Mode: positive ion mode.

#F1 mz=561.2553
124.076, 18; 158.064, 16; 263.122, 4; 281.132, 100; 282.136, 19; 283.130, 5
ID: No annotation. Eluted at 9.8 min.

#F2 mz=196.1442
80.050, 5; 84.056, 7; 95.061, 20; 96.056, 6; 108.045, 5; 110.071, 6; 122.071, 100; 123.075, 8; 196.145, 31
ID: The ion is C10H18N3O+. Likely class: Organooxygen compounds. Estimated probability 1.00. Eluted at 9.9 min.
Peak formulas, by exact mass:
  m/z 196.145 C10H18N3O+ (precursor)
  m/z 122.071 C6H8N3+ loss of C4H10O
  m/z 110.071 C5H8N3+ loss of C5H10O
  m/z 108.045 C6H6NO+ loss of C4H12N2
  m/z 96.056 C4H6N3+
  m/z 95.061 C5H7N2+
  m/z 84.056 C3H6N3+
  m/z 80.050 C5H6N+

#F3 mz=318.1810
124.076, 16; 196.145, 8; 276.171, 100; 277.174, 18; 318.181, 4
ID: Ion C17H24N3O3+, likely [M+H]+ of C17H23N3O3; structure open. Estimated probability 0.81. Eluted at 10.0 min.
Peak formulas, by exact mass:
  m/z 318.181 C17H24N3O3+ (precursor)
  m/z 276.171 C15H22N3O2+ loss of C2H2O
  m/z 196.145 C10H18N3O+
  m/z 124.076 C7H10NO+

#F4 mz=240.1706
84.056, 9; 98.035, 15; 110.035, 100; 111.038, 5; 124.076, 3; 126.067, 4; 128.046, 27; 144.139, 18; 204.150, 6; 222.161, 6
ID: The ion is C12H22N3O2+. Likely class: Organooxygen compounds. Estimated probability 0.95. Eluted at 10.1 min.
Peak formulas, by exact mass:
  m/z 222.161 C12H20N3O+ loss of H2O
  m/z 204.150 C12H18N3+ loss of 2 H2O
  m/z 144.139 C8H18NO+ loss of C4H4N2O
  m/z 128.046 C4H6N3O2+
  m/z 110.035 C4H4N3O+
  m/z 98.035 C3H4N3O+
  m/z 84.056 C3H6N3+

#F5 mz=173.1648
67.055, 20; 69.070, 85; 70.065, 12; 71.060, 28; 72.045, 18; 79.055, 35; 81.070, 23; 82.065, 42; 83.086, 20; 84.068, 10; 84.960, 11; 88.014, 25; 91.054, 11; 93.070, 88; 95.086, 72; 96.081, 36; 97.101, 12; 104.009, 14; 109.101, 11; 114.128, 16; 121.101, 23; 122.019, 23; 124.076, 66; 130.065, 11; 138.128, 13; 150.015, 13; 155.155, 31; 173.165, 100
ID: Ion C9H21N2O+, likely [M+H]+ of C9H20N2O; structure open. Estimated probability 0.96. Eluted at 10.2 min.
Peak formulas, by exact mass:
  m/z 173.165 C9H21N2O+ (precursor)
  m/z 155.155 C9H19N2+ loss of H2O
  m/z 138.128 C9H16N+ loss of H2O + NH3
  m/z 114.128 C7H16N+ loss of C2H5NO
  m/z 109.101 C8H13+ loss of CH8N2O
  m/z 97.101 C7H13+ loss of C2H8N2O
  m/z 96.081 C6H10N+ loss of C3H11NO
  m/z 95.086 C7H11+ loss of C2H10N2O
  m/z 93.070 C7H9+ loss of C2H12N2O
  m/z 91.054 C7H7+ loss of C2H14N2O
  m/z 83.086 C6H11+ loss of C3H10N2O
  m/z 82.065 C5H8N+ loss of C4H13NO
  m/z 81.070 C6H9+ loss of C3H12N2O
  m/z 79.055 C6H7+ loss of C3H14N2O
  m/z 72.045 C3H6NO+
  m/z 71.060 C3H7N2+
  m/z 70.065 C4H8N+
  m/z 69.070 C5H9+
  m/z 67.055 C5H7+

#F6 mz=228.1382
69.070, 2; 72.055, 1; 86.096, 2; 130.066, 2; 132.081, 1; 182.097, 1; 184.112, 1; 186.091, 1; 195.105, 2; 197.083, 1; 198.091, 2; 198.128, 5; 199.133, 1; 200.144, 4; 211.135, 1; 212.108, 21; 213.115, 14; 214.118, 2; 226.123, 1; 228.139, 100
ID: The ion is C15H18NO+. Estimated probability 0.99. Eluted at 10.5 min.
Peak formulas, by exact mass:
  m/z 228.139 C15H18NO+ (precursor)
  m/z 213.115 C14H15NO+•
  m/z 212.108 C14H14NO+ loss of CH4
  m/z 200.144 C14H18N+ loss of CO
  m/z 198.128 C14H16N+ loss of CH2O
  m/z 198.091 C13H12NO+ loss of C2H6
  m/z 195.105 C14H13N+•
  m/z 182.097 C13H12N+ loss of C2H6O
  m/z 132.081 C9H10N+ loss of C6H8O
  m/z 130.066 C9H8N+ loss of C6H10O
  m/z 86.096 C5H12N+
  m/z 69.070 C5H9+

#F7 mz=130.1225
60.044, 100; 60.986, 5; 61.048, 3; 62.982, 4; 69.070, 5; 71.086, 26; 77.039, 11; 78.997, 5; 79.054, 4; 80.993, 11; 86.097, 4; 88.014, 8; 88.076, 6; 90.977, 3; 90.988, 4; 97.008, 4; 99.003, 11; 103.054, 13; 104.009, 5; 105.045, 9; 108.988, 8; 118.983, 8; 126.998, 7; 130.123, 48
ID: Ion C7H16NO+, likely [M+H]+ of C7H15NO; structure open. Estimated probability 0.97. Eluted at 10.5 min.
Peak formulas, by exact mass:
  m/z 130.123 C7H16NO+ (precursor)
  m/z 88.076 C4H10NO+ loss of C3H6
  m/z 86.097 C5H12N+ loss of C2H4O
  m/z 71.086 C5H11+ loss of C2H5NO
  m/z 69.070 C5H9+ loss of C2H7NO
  m/z 60.044 C2H6NO+ loss of C5H10
Structure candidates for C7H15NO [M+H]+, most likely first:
  N-pentylacetamide, CCCCCNC(C)=O 0.15
  N-(3-Methylbutyl)acetamide, CC(=O)NCCC(C)C 0.03
  not listed 0.82

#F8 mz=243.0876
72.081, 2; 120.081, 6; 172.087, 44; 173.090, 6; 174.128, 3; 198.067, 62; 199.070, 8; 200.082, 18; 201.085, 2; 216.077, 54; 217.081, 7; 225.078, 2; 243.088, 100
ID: C12H10N4O2, seen as [M+H]+. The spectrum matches lumichrome, Cc1cc2nc3nc(O)nc(O)c3nc2cc1C (MSI level 2). Stereochemistry is not determined. Belongs to Pteridines and derivatives. Eluted at 10.6 min.
Peak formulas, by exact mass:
  m/z 243.088 C12H11N4O2+ (precursor)
  m/z 225.078 C12H9N4O+ loss of H2O
  m/z 216.077 C11H10N3O2+ loss of HCN
  m/z 200.082 C11H10N3O+ loss of HNCO
  m/z 198.067 C11H8N3O+ loss of CH3NO
  m/z 172.087 C10H10N3+ loss of C2HNO2

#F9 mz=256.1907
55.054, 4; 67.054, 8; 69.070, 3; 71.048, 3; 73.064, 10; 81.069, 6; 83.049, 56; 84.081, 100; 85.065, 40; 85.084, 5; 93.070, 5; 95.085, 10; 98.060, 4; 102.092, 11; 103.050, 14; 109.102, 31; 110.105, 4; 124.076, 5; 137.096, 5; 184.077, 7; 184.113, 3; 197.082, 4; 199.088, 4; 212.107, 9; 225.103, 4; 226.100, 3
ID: The ion is C14H26NO3+. Estimated probability 0.99. Eluted at 10.6 min.
Peak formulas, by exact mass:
  m/z 137.096 C9H13O+
  m/z 124.076 C7H10NO+
  m/z 109.102 C8H13+
  m/z 102.092 C5H12NO+
  m/z 98.060 C5H8NO+
  m/z 95.085 C7H11+
  m/z 93.070 C7H9+
  m/z 85.065 C5H9O+
  m/z 84.081 C5H10N+
  m/z 83.049 C5H7O+
  m/z 81.069 C6H9+
  m/z 73.064 C4H9O+
  m/z 67.054 C5H7+

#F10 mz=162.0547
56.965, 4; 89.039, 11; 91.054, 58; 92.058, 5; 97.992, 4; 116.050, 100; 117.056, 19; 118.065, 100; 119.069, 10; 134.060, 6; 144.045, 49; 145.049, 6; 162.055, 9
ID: Neutral formula C9H7NO2 ([M+H]+); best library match Indole-3-carboxylic acid, SMILES c1cccc2[nH]cc(C(=O)O)c12. Class: Organoheterocyclic compounds / Indoles and derivatives. Eluted at 10.9 min.
Peak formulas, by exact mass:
  m/z 162.055 C9H8NO2+ (precursor)
  m/z 144.045 C9H6NO+ loss of H2O
  m/z 118.065 C8H8N+ loss of CO2
  m/z 116.050 C8H6N+ loss of CH2O2
  m/z 91.054 C7H7+ loss of C2HNO2
  m/z 89.039 C7H5+ loss of C2H3NO2

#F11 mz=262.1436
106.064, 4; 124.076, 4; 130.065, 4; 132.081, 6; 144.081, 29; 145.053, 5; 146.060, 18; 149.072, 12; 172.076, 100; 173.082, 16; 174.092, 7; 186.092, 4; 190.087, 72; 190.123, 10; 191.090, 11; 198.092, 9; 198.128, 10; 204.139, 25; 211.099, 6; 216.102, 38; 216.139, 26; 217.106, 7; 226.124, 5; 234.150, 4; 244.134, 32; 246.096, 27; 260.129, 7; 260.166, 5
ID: Ion C15H20NO3+, likely [M+H]+ of C15H19NO3; structure open. Estimated probability 0.89. Eluted at 11.0 min.
Peak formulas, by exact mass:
  m/z 244.134 C15H18NO2+ loss of H2O
  m/z 234.150 C14H20NO2+ loss of CO
  m/z 226.124 C15H16NO+ loss of 2 H2O
  m/z 216.139 C14H18NO+ loss of CH2O2
  m/z 216.102 C13H14NO2+ loss of C2H6O
  m/z 204.139 C13H18NO+ loss of C2H2O2
  m/z 198.128 C14H16N+ loss of CH2O2 + H2O
  m/z 198.092 C13H12NO+ loss of C2H8O2
  m/z 190.123 C12H16NO+ loss of C3H4O2
  m/z 190.087 C11H12NO2+ loss of C4H8O
  m/z 186.092 C12H12NO+ loss of C3H8O2
  m/z 174.092 C11H12NO+ loss of C4H8O2
  m/z 172.076 C11H10NO+ loss of C4H10O2
  m/z 146.060 C9H8NO+
  m/z 144.081 C10H10N+
  m/z 132.081 C9H10N+
  m/z 130.065 C9H8N+

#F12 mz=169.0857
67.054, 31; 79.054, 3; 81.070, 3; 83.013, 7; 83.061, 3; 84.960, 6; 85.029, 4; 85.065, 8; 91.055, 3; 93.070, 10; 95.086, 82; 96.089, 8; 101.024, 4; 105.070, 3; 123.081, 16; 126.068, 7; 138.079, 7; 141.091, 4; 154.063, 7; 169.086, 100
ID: Ion C9H13O3+, likely [M+H]+ of C9H12O3; structure open. Estimated probability 0.99. Eluted at 11.1 min.
Peak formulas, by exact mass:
  m/z 169.086 C9H13O3+ (precursor)
  m/z 141.091 C8H13O2+ loss of CO
  m/z 123.081 C8H11O+ loss of CH2O2
  m/z 105.070 C8H9+ loss of CH2O2 + H2O
  m/z 101.024 C4H5O3+ loss of C5H8
  m/z 95.086 C7H11+ loss of C2H2O3
  m/z 93.070 C7H9+ loss of C2H4O3
  m/z 85.065 C5H9O+ loss of C4H4O2
  m/z 85.029 C4H5O2+ loss of C5H8O
  m/z 83.013 C4H3O2+ loss of C5H10O
  m/z 67.054 C5H7+
Structure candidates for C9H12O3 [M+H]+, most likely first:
  CCc1oc(=O)c(C)c(O)c1C 0.05
  Germicidin D, Cc1c(O)cc(C(C)C)oc1=O 0.05
  not listed 0.90

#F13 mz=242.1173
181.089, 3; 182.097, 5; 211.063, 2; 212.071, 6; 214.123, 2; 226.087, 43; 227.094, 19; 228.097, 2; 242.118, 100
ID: Ion C15H16NO2+, likely [M+H]+ of C15H15NO2; structure open. Estimated probability 0.94. Eluted at 11.2 min.
Peak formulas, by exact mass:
  m/z 242.118 C15H16NO2+ (precursor)
  m/z 227.094 C14H13NO2+•
  m/z 226.087 C14H12NO2+ loss of CH4
  m/z 212.071 C13H10NO2+ loss of C2H6
  m/z 182.097 C13H12N+ loss of C2H4O2
Structure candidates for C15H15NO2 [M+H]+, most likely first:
  CC1(C)CCc2c1nc1ccccc1c2C(=O)O 0.16
  not listed 0.84

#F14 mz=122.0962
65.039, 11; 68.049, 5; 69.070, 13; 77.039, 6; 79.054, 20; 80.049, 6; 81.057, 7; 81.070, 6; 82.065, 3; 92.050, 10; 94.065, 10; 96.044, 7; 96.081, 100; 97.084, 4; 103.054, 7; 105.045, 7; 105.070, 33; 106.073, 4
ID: The ion is C8H12N+. Estimated probability 1.00. Eluted at 11.3 min.
Peak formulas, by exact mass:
  m/z 105.070 C8H9+ loss of NH3
  m/z 96.081 C6H10N+ loss of C2H2
  m/z 94.065 C6H8N+ loss of C2H4
  m/z 92.050 C6H6N+ loss of C2H6
  m/z 81.070 C6H9+ loss of C2H3N
  m/z 80.049 C5H6N+ loss of C3H6
  m/z 79.054 C6H7+ loss of C2H5N
  m/z 77.039 C6H5+ loss of C2H7N
  m/z 69.070 C5H9+ loss of C3H3N
  m/z 68.049 C4H6N+ loss of C4H6
  m/z 65.039 C5H5+ loss of C3H7N

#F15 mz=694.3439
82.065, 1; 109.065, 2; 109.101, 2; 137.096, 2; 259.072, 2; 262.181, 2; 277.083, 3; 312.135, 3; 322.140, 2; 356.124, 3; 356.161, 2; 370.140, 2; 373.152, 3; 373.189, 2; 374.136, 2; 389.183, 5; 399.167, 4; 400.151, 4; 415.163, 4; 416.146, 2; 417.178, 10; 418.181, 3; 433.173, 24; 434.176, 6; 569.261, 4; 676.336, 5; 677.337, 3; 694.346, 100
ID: Ion C39H47F3N3O5+; neutral C39H46F3N3O5, RDBE 17; structure open. Eluted at 11.3 min.
Peak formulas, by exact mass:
  m/z 694.346 C39H47F3N3O5+ (precursor)
  m/z 676.336 C39H45F3N3O4+ loss of H2O
  m/z 569.261 C32H36F3N2O4+
  m/z 400.151 C26H20F2NO+
  m/z 373.189 C22H24F3N2+
  m/z 356.161 C19H22N3O4+
  m/z 262.181 C16H24NO2+
  m/z 109.101 C8H13+
  m/z 109.065 C7H9O+
  m/z 82.065 C5H8N+

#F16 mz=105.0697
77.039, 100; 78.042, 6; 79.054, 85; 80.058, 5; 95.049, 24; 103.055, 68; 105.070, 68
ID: The ion is C8H9+. Estimated probability 1.00. Eluted at 11.3 min.
Peak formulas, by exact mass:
  m/z 105.070 C8H9+ (precursor)
  m/z 79.054 C6H7+ loss of C2H2
  m/z 77.039 C6H5+ loss of C2H4

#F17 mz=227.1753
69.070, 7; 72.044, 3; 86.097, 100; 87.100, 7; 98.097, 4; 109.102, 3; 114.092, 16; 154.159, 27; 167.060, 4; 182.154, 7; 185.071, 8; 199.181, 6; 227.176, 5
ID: The ion is C12H23N2O2+. Likely class: Carboxylic acids and derivatives. Estimated probability 1.00. Eluted at 11.4 min.
Peak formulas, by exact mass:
  m/z 227.176 C12H23N2O2+ (precursor)
  m/z 199.181 C11H23N2O+ loss of CO
  m/z 182.154 C11H20NO+ loss of CH3NO
  m/z 154.159 C10H20N+ loss of C2H3NO2
  m/z 114.092 C6H12NO+
  m/z 86.097 C5H12N+
  m/z 69.070 C5H9+

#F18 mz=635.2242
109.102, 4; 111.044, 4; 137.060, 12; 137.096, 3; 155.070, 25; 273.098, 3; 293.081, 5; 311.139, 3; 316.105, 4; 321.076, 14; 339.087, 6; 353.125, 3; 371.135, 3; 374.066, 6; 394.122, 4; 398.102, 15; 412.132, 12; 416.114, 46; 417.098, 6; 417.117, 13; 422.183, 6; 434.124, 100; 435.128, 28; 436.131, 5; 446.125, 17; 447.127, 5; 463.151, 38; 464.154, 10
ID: No annotation. Eluted at 11.6 min.

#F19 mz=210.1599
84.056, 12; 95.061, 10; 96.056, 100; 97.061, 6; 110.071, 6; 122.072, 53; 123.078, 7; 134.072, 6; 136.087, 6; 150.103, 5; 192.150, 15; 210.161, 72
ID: The ion is C11H20N3O+. Estimated probability 1.00. Eluted at 11.7 min.
Peak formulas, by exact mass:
  m/z 210.161 C11H20N3O+ (precursor)
  m/z 192.150 C11H18N3+ loss of H2O
  m/z 150.103 C8H12N3+ loss of C3H8O
  m/z 136.087 C7H10N3+ loss of C4H10O
  m/z 122.072 C6H8N3+ loss of C5H12O
  m/z 110.071 C5H8N3+
  m/z 96.056 C4H6N3+
  m/z 95.061 C5H7N2+
  m/z 84.056 C3H6N3+

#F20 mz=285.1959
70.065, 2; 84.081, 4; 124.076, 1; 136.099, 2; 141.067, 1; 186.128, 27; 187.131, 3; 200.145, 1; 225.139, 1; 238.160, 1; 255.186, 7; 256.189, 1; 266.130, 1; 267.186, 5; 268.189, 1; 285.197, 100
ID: Ion C18H25N2O+, likely [M+H]+ of C18H24N2O; structure open. Estimated probability 0.79. Eluted at 11.7 min.
Peak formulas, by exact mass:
  m/z 285.197 C18H25N2O+ (precursor)
  m/z 267.186 C18H23N2+ loss of H2O
  m/z 255.186 C17H23N2+ loss of CH2O
  m/z 238.160 C17H20N+ loss of CH5NO
  m/z 225.139 C15H17N2+ loss of C3H8O
  m/z 200.145 C14H18N+ loss of C4H7NO
  m/z 186.128 C13H16N+ loss of C5H9NO
  m/z 124.076 C7H10NO+
  m/z 84.081 C5H10N+
  m/z 70.065 C4H8N+

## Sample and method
Organism or sample type: Streptomyces
Instrument: maXis
Preparation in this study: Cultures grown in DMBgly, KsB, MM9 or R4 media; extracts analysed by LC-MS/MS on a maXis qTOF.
Medium: R4
Strain: SW4
Title: Dataset Creation from GNPS Molcular Networking - Pseudomonas, streptomycetes, and Nocardia spp.
